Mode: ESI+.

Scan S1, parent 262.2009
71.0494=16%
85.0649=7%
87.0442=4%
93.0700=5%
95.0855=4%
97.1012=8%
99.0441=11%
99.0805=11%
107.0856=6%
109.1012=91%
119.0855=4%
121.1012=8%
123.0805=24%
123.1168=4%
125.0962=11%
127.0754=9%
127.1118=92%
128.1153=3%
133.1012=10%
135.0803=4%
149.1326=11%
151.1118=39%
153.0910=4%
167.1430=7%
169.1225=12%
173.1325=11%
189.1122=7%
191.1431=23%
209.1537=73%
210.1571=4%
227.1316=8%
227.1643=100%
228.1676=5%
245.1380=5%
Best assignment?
Likely formula C13H24O4 ([M+NH4]+, ion C13H28NO4+). Eluted at 2.2 min.
Possible structures for C13H24O4 [M+NH4]+ (probability): CC(=O)CCC(O)C1(C)CCC(C(C)(C)O)O1 11%; something else 89%
Fragment ions: 71.0494: C4H7O+ loss of C9H21NO3; 85.0649: C5H9O+ loss of C8H19NO3; 93.0700: C7H9+ loss of C6H19NO4; 95.0855: C7H11+ loss of C6H17NO4; 97.1012: C7H13+ loss of C6H15NO4; 99.0441: C5H7O2+ loss of C8H21NO2; 99.0805: C6H11O+ loss of C7H17NO3; 107.0856: C8H11+ loss of C5H17NO4; 109.1012: C8H13+ loss of C5H15NO4; 119.0855: C9H11+ loss of C4H17NO4; 121.1012: C9H13+ loss of C4H15NO4; 123.0805: C8H11O+ loss of C5H17NO3; 125.0962: C8H13O+ loss of C5H15NO3; 127.0754: C7H11O2+ loss of C6H17NO2; 127.1118: C8H15O+ loss of C5H13NO3; 133.1012: C10H13+ loss of C3H15NO4; 149.1326: C11H17+ loss of C2H11NO4; 151.1118: C10H15O+ loss of C3H13NO3; 167.1430: C11H19O+ loss of C2H9NO3; 169.1225: C10H17O2+ loss of C3H11NO2; 173.1325: C13H17+ loss of H11NO4; 189.1122: C9H17O4+ loss of C4H11N; 191.1431: C13H19O+ loss of H9NO3; 209.1537: C13H21O2+ loss of 2 H2O + NH3; 227.1643: C13H23O3+ loss of H2O + NH3

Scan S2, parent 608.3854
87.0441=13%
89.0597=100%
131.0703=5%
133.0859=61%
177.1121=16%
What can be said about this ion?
Tentative: HO-PEG13-OH (C26H54O14, [M+NH4]+), OCCOCCOCCOCCOCCOCCOCCOCCOCCOCCOCCOCCOCCO, or a close isomer. Eluted at 2.2 min.
Fragment ions: 87.0441: C4H7O2+; 89.0597: C4H9O2+; 133.0859: C6H13O3+; 177.1121: C8H17O4+

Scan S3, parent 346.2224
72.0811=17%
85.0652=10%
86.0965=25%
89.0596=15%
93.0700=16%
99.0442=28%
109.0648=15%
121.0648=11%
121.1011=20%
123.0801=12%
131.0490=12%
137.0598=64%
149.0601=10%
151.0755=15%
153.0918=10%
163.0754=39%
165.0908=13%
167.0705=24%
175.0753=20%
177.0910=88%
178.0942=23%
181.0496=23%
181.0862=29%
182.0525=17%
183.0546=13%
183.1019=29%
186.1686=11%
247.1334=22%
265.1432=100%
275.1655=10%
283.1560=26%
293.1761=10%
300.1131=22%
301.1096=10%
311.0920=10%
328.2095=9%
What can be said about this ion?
Ion formula probably C17H32NO6+. Eluted at 2.1 min.
Fragment ions: 85.0652: C5H9O+; 89.0596: C4H9O2+; 93.0700: C7H9+; 99.0442: C5H7O2+; 109.0648: C7H9O+; 121.0648: C8H9O+; 121.1011: C9H13+; 123.0801: C8H11O+; 131.0490: C9H7O+; 137.0598: C8H9O2+; 149.0601: C9H9O2+ loss of C8H23NO4; 151.0755: C9H11O2+ loss of C8H21NO4; 153.0918: C9H13O2+ loss of C8H19NO4; 163.0754: C10H11O2+ loss of C7H21NO4; 165.0908: C10H13O2+ loss of C7H19NO4; 167.0705: C9H11O3+ loss of C8H21NO3; 175.0753: C11H11O2+ loss of C6H21NO4; 177.0910: C11H13O2+ loss of C6H19NO4; 181.0496: C9H9O4+ loss of C8H23NO2; 181.0862: C10H13O3+ loss of C7H19NO3; 183.1019: C10H15O3+ loss of C7H17NO3; 247.1334: C15H19O3+ loss of C2H13NO3; 265.1432: C15H21O4+ loss of C2H11NO2; 275.1655: C17H23O3+ loss of H9NO3; 293.1761: C17H25O4+ loss of 2 H2O + NH3

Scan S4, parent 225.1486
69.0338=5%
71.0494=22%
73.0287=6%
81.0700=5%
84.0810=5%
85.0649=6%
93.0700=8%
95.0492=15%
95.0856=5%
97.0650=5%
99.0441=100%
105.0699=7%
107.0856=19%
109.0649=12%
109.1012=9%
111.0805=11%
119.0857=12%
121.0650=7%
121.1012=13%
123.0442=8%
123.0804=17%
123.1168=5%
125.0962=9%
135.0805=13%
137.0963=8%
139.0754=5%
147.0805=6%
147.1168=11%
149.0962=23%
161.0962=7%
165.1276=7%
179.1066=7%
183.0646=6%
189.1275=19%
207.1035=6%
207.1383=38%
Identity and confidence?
Ion formula C13H21O3+; adduct and structure open. Eluted at 2.0 min.
Fragment ions: 69.0338: C4H5O+ loss of C9H16O2; 71.0494: C4H7O+ loss of C9H14O2; 73.0287: C3H5O2+ loss of C10H16O; 81.0700: C6H9+ loss of C7H12O3; 85.0649: C5H9O+ loss of C8H12O2; 93.0700: C7H9+ loss of C6H12O3; 95.0492: C6H7O+ loss of C7H14O2; 95.0856: C7H11+ loss of C6H10O3; 97.0650: C6H9O+ loss of C7H12O2; 99.0441: C5H7O2+ loss of C8H14O; 105.0699: C8H9+ loss of C5H12O3; 107.0856: C8H11+ loss of C5H10O3; 109.0649: C7H9O+ loss of C6H12O2; 109.1012: C8H13+ loss of C5H8O3; 111.0805: C7H11O+ loss of C6H10O2; 119.0857: C9H11+ loss of C4H10O3; 121.0650: C8H9O+ loss of C5H12O2; 121.1012: C9H13+ loss of C4H8O3; 123.0442: C7H7O2+ loss of C6H14O; 123.0804: C8H11O+ loss of C5H10O2; 123.1168: C9H15+ loss of C4H6O3; 125.0962: C8H13O+ loss of C5H8O2; 135.0805: C9H11O+ loss of C4H10O2; 137.0963: C9H13O+ loss of C4H8O2; 139.0754: C8H11O2+ loss of C5H10O; 147.0805: C10H11O+ loss of C3H10O2; 147.1168: C11H15+ loss of C2H6O3; 149.0962: C10H13O+ loss of C3H8O2; 161.0962: C11H13O+ loss of C2H8O2; 165.1276: C11H17O+ loss of C2H4O2; 179.1066: C11H15O2+ loss of C2H6O; 189.1275: C13H17O+ loss of 2 H2O; 207.1383: C13H19O2+ loss of H2O

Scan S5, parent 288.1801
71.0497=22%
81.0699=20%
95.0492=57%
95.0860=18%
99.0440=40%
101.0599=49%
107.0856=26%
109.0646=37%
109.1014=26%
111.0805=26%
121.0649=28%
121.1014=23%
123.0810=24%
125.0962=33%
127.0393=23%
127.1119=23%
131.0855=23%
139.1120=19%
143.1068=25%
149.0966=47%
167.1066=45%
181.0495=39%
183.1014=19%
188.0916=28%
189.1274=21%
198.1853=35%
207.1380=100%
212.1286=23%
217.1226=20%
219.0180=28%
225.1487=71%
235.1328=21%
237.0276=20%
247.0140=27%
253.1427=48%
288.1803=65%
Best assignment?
Ion formula C14H26NO5+; adduct and structure open. Eluted at 2.2 min.
Fragment ions: 71.0497: C4H7O+; 81.0699: C6H9+; 95.0492: C6H7O+ loss of C8H19NO4; 95.0860: C7H11+ loss of C7H15NO5; 99.0440: C5H7O2+ loss of C9H19NO3; 101.0599: C5H9O2+ loss of C9H17NO3; 107.0856: C8H11+ loss of C6H15NO5; 109.0646: C7H9O+ loss of C7H17NO4; 109.1014: C8H13+ loss of C6H13NO5; 111.0805: C7H11O+ loss of C7H15NO4; 121.0649: C8H9O+ loss of C6H17NO4; 121.1014: C9H13+ loss of C5H13NO5; 123.0810: C8H11O+ loss of C6H15NO4; 125.0962: C8H13O+ loss of C6H13NO4; 127.0393: C6H7O3+ loss of C8H19NO2; 127.1119: C8H15O+ loss of C6H11NO4; 131.0855: C10H11+ loss of C4H15NO5; 139.1120: C9H15O+ loss of C5H11NO4; 143.1068: C8H15O2+ loss of C6H11NO3; 149.0966: C10H13O+ loss of C4H13NO4; 167.1066: C10H15O2+ loss of C4H11NO3; 183.1014: C10H15O3+ loss of C4H11NO2; 188.0916: C8H14NO4+ loss of C6H12O; 189.1274: C13H17O+ loss of CH9NO4; 198.1853: C12H24NO+ loss of C2H2O4; 207.1380: C13H19O2+ loss of CH7NO3; 212.1286: C11H18NO3+ loss of C3H8O2; 217.1226: C14H17O2+ loss of H9NO3; 225.1487: C13H21O3+ loss of CH5NO2; 235.1328: C14H19O3+ loss of 2 H2O + NH3; 253.1427: C14H21O4+ loss of H2O + NH3; 288.1803: C14H26NO5+ precursor

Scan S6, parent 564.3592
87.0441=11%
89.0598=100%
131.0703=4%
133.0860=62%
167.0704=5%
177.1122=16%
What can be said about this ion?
Neutral formula C24H50O13 ([M+NH4]+); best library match dodecaethylene glycol, SMILES OCCOCCOCCOCCOCCOCCOCCOCCOCCOCCOCCOCCO. Compound class: Organooxygen compounds. Eluted at 2.1 min.
Fragment ions: 87.0441: C4H7O2+; 89.0598: C4H9O2+ from *CCOCCO; 131.0703: C6H11O3+; 133.0860: C6H13O3+ from *CCOCCOCCO; 177.1122: C8H17O4+ from *CCOCCOCCOCCO

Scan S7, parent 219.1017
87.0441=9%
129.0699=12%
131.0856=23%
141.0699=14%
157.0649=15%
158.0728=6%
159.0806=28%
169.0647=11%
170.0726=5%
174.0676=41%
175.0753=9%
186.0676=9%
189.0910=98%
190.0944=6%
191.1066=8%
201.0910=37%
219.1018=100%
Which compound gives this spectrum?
Ion formula C13H15O3+; adduct and structure open. Eluted at 2.0 min.
Fragment ions: 87.0441: C4H7O2+ loss of C9H8O; 129.0699: C10H9+ loss of C3H6O3; 131.0856: C10H11+ loss of C3H4O3; 141.0699: C11H9+ loss of C2H6O3; 157.0649: C11H9O+ loss of C2H6O2; 159.0806: C11H11O+ loss of C2H4O2; 169.0647: C12H9O+ loss of CH6O2; 174.0676: C11H10O2+•; 175.0753: C11H11O2+ loss of C2H4O; 189.0910: C12H13O2+ loss of CH2O; 191.1066: C12H15O2+ loss of CO; 201.0910: C13H13O2+ loss of H2O; 219.1018: C13H15O3+ precursor

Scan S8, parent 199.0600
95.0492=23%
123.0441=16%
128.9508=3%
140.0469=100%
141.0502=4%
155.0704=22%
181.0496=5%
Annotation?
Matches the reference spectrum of Syringic acid. Formula C9H10O5, ion [M+H]+, structure COc1cc(C(=O)O)cc(OC)c1O. Eluted at 2.1 min.
Fragment ions: 95.0492: C6H7O+ loss of C3H4O4; 123.0441: C7H7O2+ loss of C2H4O3; 140.0469: C7H8O3+•; 155.0704: C8H11O3+ loss of CO2; 181.0496: C9H9O4+ loss of H2O

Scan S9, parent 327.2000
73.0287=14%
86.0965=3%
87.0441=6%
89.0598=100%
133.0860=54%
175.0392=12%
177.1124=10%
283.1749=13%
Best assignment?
Ion formula C14H31O8+; adduct and structure open. Possibly formed in the source. Eluted at 2.0 min.
Fragment ions: 73.0287: C3H5O2+; 87.0441: C4H7O2+; 89.0598: C4H9O2+; 133.0860: C6H13O3+ loss of C8H18O5; 177.1124: C8H17O4+ loss of C6H14O4; 283.1749: C12H27O7+ loss of C2H4O

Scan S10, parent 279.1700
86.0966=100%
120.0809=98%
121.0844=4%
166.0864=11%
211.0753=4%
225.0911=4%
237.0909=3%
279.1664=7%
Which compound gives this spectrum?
C15H22N2O3, seen as [M+H]+. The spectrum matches H-Leu-Phe-OH, NC(CC(C)C)C(=O)NC(Cc1ccccc1)C(=O)O (MSI level 2). Ambiguous: H-Phe-Leu-OH (CC(C)CC(NC(=O)C(N)Cc1ccccc1)C(=O)O) fits too. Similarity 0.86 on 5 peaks. Eluted at 2.0 min.
Fragment ions: 86.0966: C5H12N+ loss of C10H11NO3; 120.0809: C8H10N+ loss of C7H13NO3; 166.0864: C9H12NO2+ loss of C6H11NO

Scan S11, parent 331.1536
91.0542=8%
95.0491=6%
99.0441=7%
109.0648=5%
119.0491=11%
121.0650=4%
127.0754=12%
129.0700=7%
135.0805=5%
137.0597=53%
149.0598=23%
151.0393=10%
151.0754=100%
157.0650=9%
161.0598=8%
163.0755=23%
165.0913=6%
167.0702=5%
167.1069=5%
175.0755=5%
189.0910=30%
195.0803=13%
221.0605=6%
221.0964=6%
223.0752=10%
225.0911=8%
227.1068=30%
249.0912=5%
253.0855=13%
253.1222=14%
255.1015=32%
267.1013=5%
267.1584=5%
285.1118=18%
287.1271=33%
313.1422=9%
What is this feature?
Ion formula C19H23O5+; adduct and structure open. Eluted at 2.1 min.
Fragment ions: 91.0542: C7H7+; 95.0491: C6H7O+; 99.0441: C5H7O2+; 109.0648: C7H9O+; 119.0491: C8H7O+; 121.0650: C8H9O+; 127.0754: C7H11O2+; 129.0700: C10H9+; 135.0805: C9H11O+ loss of C10H12O4; 137.0597: C8H9O2+ loss of C11H14O3; 149.0598: C9H9O2+ loss of C10H14O3; 151.0393: C8H7O3+ loss of C11H16O2; 151.0754: C9H11O2+ loss of C10H12O3; 157.0650: C11H9O+ loss of C8H14O4; 161.0598: C10H9O2+ loss of C9H14O3; 163.0755: C10H11O2+ loss of C9H12O3; 165.0913: C10H13O2+ loss of C9H10O3; 167.0702: C9H11O3+ loss of C10H12O2; 167.1069: C10H15O2+ loss of C9H8O3; 175.0755: C11H11O2+ loss of C8H12O3; 189.0910: C12H13O2+ loss of C7H10O3; 195.0803: C14H11O+ loss of C5H12O4; 221.0964: C16H13O+ loss of C3H10O4; 225.0911: C15H13O2+ loss of C4H10O3; 227.1068: C15H15O2+ loss of C4H8O3; 249.0912: C17H13O2+ loss of C2H10O3; 253.0855: C16H13O3+ loss of C3H10O2; 253.1222: C17H17O2+ loss of C2H6O3; 255.1015: C16H15O3+ loss of C3H8O2; 267.1013: C17H15O3+ loss of C2H8O2; 285.1118: C17H17O4+ loss of C2H6O; 287.1271: C17H19O4+ loss of C2H4O; 313.1422: C19H21O4+ loss of H2O

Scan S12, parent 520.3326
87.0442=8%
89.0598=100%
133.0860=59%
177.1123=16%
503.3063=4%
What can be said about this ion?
Putatively undecaethylene glycol (C22H46O12, [M+NH4]+): C(CO)OCCOCCOCCOCCOCCOCCOCCOCCOCCOCCO. Eluted at 2.0 min.
Fragment ions: 87.0442: C4H7O2+; 89.0598: C4H9O2+ from *CCOCCO; 133.0860: C6H13O3+ from *CCOCCOCCO; 177.1123: C8H17O4+ from *CCOCCOCCOCCO; 503.3063: C22H47O12+ loss of NH3

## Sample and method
Source given for the study: environmental samples
MS platform: Q Exactive
Preparation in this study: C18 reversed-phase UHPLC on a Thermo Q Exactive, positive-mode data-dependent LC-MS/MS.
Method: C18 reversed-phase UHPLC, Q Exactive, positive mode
Project: EMP 500 Metabolomics
